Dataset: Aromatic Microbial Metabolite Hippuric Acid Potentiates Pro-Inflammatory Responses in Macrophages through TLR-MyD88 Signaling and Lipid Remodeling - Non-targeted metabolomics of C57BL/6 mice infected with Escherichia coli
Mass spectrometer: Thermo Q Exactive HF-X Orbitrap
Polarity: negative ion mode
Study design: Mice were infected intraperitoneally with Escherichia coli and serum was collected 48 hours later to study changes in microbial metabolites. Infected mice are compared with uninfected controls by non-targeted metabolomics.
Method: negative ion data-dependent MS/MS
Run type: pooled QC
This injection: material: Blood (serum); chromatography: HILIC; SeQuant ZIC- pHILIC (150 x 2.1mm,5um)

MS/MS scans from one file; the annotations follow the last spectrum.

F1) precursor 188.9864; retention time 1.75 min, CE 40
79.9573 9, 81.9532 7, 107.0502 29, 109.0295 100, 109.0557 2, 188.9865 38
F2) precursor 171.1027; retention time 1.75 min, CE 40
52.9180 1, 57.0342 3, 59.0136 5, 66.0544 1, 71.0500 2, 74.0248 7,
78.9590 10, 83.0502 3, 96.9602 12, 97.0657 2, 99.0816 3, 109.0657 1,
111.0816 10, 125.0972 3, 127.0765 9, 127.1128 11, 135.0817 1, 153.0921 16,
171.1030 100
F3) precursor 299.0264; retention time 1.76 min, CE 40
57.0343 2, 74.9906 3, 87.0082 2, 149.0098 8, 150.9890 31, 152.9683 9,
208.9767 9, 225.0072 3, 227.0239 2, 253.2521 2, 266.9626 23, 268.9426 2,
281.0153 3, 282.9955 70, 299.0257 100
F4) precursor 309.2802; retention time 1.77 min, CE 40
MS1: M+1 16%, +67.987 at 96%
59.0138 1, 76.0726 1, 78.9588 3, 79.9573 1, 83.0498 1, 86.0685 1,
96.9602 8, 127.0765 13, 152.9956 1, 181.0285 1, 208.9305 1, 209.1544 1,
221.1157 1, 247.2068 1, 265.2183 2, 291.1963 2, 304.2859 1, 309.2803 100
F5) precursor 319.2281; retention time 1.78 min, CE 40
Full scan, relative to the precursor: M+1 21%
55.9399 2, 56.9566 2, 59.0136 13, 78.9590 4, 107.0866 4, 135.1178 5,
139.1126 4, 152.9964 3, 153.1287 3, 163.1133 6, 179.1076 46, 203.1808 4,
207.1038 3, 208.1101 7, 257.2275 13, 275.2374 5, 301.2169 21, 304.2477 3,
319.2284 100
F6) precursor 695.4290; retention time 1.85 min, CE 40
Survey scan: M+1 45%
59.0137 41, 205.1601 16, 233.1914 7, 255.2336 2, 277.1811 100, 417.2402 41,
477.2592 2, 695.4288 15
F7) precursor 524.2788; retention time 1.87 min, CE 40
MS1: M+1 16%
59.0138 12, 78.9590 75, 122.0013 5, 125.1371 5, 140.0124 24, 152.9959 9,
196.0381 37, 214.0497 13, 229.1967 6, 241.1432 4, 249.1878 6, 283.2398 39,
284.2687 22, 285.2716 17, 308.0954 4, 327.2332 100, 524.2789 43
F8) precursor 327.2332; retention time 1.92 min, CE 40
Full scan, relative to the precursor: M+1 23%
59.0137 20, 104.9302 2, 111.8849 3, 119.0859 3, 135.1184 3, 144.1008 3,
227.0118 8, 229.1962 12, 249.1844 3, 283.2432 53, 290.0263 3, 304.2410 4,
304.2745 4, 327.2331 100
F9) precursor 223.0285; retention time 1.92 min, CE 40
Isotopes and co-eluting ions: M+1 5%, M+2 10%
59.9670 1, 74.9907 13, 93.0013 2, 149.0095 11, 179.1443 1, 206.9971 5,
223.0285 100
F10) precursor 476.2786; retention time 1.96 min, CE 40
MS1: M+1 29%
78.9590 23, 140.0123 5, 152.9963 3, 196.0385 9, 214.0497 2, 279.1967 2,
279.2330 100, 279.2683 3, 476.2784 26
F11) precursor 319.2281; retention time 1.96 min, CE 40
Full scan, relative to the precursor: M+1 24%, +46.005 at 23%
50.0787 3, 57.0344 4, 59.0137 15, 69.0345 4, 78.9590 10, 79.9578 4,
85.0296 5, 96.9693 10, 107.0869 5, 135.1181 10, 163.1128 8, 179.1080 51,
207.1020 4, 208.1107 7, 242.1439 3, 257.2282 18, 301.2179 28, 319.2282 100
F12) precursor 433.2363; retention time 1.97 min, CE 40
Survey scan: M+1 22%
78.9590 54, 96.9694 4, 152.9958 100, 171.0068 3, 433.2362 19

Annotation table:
F1 (188.9864): Likely formula C6H6O5S ([M-H]-, ion C6H5O5S-).
Peak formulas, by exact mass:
  m/z 109.0295 C6H5O2- (loss of SO3)
  m/z 188.9865 precursor
Ranked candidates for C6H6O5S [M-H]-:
  Pyrocatechol sulfate, O=S(=O)(O)Oc1ccccc1O: 0.36
  Quinol sulfate, O=S(=O)(O)Oc1ccc(O)cc1: 0.05
  2,6-dioxocyclohex-3-ene-1-sulfonic acid, O=C1C=CCC(=O)C1S(=O)(=O)O: 0.03
  something else: 0.56
F2 (171.1027): The ion is C9H15O3-. May be an in-source fragment. (p = 1.00).
Peak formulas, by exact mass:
  m/z 57.0342 C3H5O- (loss of C6H10O2)
  m/z 59.0136 C2H3O2- (loss of C7H12O)
  m/z 71.0500 C4H7O- (loss of C5H8O2)
  m/z 83.0502 C5H7O- (loss of C4H8O2)
  m/z 97.0657 C6H9O- (loss of C3H6O2)
  m/z 99.0816 C6H11O- (loss of C3H4O2)
  m/z 109.0657 C7H9O- (loss of C2H6O2)
  m/z 111.0816 C7H11O- (loss of C2H4O2)
  m/z 125.0972 C8H13O- (loss of CH2O2)
  m/z 127.0765 C7H11O2- (loss of C2H4O)
  m/z 127.1128 C8H15O- (loss of CO2)
  m/z 135.0817 C9H11O- (loss of 2 H2O)
  m/z 153.0921 C9H13O2- (loss of H2O)
  m/z 171.1030 precursor
F3 (299.0264): Unassigned.
F4 (309.2802): Likely formula C20H38O2 ([M-H]-, ion C20H37O2-). (p = 0.98).
Peak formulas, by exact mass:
  m/z 59.0138 C2H3O2-
  m/z 83.0498 C5H7O-
  m/z 127.0765 C7H11O2- (loss of C13H26)
  m/z 209.1544 C13H21O2- (loss of C7H16)
  m/z 247.2068 C17H27O- (loss of C3H10O)
  m/z 265.2183 C17H29O2- (loss of C3H8)
  m/z 309.2803 precursor
F5 (319.2281): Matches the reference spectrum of FA 20:4;O: C20H32O3, ion [M-H]-. Only the carbons, unsaturation and extra oxygens of the chain are known. (fatty acid).
Peak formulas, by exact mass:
  m/z 59.0136 C2H3O2-
  m/z 107.0866 C8H11-
  m/z 135.1178 C10H15- (loss of C10H16O3)
  m/z 139.1126 C9H15O- (loss of C11H16O2)
  m/z 153.1287 C10H17O- (loss of C10H14O2)
  m/z 163.1133 C11H15O- (loss of C9H16O2)
  m/z 179.1076 C11H15O2- (loss of C9H16O)
  m/z 203.1808 C15H23- (loss of C5H8O3)
  m/z 208.1101 C12H16O3-•
  m/z 257.2275 C19H29- (loss of CH2O3)
  m/z 275.2374 C19H31O- (loss of CO2)
  m/z 301.2169 C20H29O2- (loss of H2O)
  m/z 319.2284 precursor
F6 (695.4290): Putatively Antioxidant 697 (C40H60N2O8, [M-H]-): CC(C)(C)c1cc(CCC(=O)OCCNC(=O)C(=O)NCCOC(=O)CCc2cc(C(C)(C)C)c(O)c(C(C)(C)C)c2)cc(C(C)(C)C)c1O.
Peak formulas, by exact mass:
  m/z 59.0137 C2H3O2- acetate or sugar cross-ring ion
  m/z 205.1601 C14H21O- (*c1cc(C(C)(C)C)c(O)c(C(C)(C)C)c1)
  m/z 233.1914 C16H25O- (*CCc1cc(C(C)(C)C)c(O)c(C(C)(C)C)c1)
  m/z 277.1811 C17H25O3- (*OC(=O)CCc1cc(C(C)(C)C)c(O)c(C(C)(C)C)c1)
  m/z 417.2402 C23H33N2O5-
  m/z 695.4288 precursor
F7 (524.2788): LPE 22:6, C27H44NO7P, [M-H]-; lysophosphatidylethanolamine by its class-specific fragments. The chain is known only by its carbons and double bonds.
Peak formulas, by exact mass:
  m/z 59.0138 C2H3O2-
  m/z 78.9590 O3P-
  m/z 122.0013 C2H5NO3P-
  m/z 140.0124 C2H7NO4P-
  m/z 152.9959 C3H6O5P-
  m/z 196.0381 C5H11NO5P-
  m/z 229.1967 C17H25-
  m/z 327.2332 C22H31O2- (loss of C5H12NO5P)
  m/z 524.2789 precursor
F8 (327.2332): The ion is C22H31O2-. Class: Fatty Acyls. May be an in-source fragment. (p = 1.00).
Peak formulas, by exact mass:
  m/z 59.0137 C2H3O2-
  m/z 119.0859 C9H11-
  m/z 135.1184 C10H15- (loss of C12H16O2)
  m/z 229.1962 C17H25- (loss of C5H6O2)
  m/z 283.2432 C21H31- (loss of CO2)
  m/z 327.2331 precursor
F9 (223.0285): Formula only (level 4): ion C7H11O6S-; adduct uncertain.
Peak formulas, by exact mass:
  m/z 74.9907 C2H3OS- (loss of C5H8O5)
  m/z 93.0013 C2H5O2S- (loss of C5H6O4)
  m/z 149.0095 C4H5O6- (loss of C3H6S)
  m/z 206.9971 C6H7O6S- (loss of CH4)
  m/z 223.0285 precursor
F10 (476.2786): Fragments are those of a lysophosphatidylethanolamine. Mass fits LPE 18:2, C23H44NO7P, as [M-H]-. The chain is known only by its carbons and double bonds.
Peak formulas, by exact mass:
  m/z 78.9590 O3P-
  m/z 140.0123 C2H7NO4P-
  m/z 196.0385 C5H11NO5P-
  m/z 279.2330 C18H31O2- (loss of C5H12NO5P)
  m/z 476.2784 precursor
F11 (319.2281): Level 3: C20H32O3 | [M-H]- | FA 20:4;O or isomer. Only the carbons, unsaturation and extra oxygens of the chain are known. Belongs to fatty acid.
Peak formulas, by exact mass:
  m/z 59.0137 C2H3O2-
  m/z 69.0345 C4H5O-
  m/z 107.0869 C8H11-
  m/z 135.1181 C10H15- (loss of C10H16O3)
  m/z 163.1128 C11H15O- (loss of C9H16O2)
  m/z 179.1080 C11H15O2- (loss of C9H16O)
  m/z 207.1020 C12H15O3- (loss of C8H16)
  m/z 208.1107 C12H16O3-•
  m/z 257.2282 C19H29- (loss of CH2O3)
  m/z 301.2179 C20H29O2- (loss of H2O)
  m/z 319.2282 precursor
F12 (433.2363): The ion is C21H38O7P-. Class: Glycerophospholipids. (p = 1.00).
Peak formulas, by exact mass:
  m/z 78.9590 O3P-
  m/z 152.9958 C3H6O5P-
  m/z 433.2362 precursor
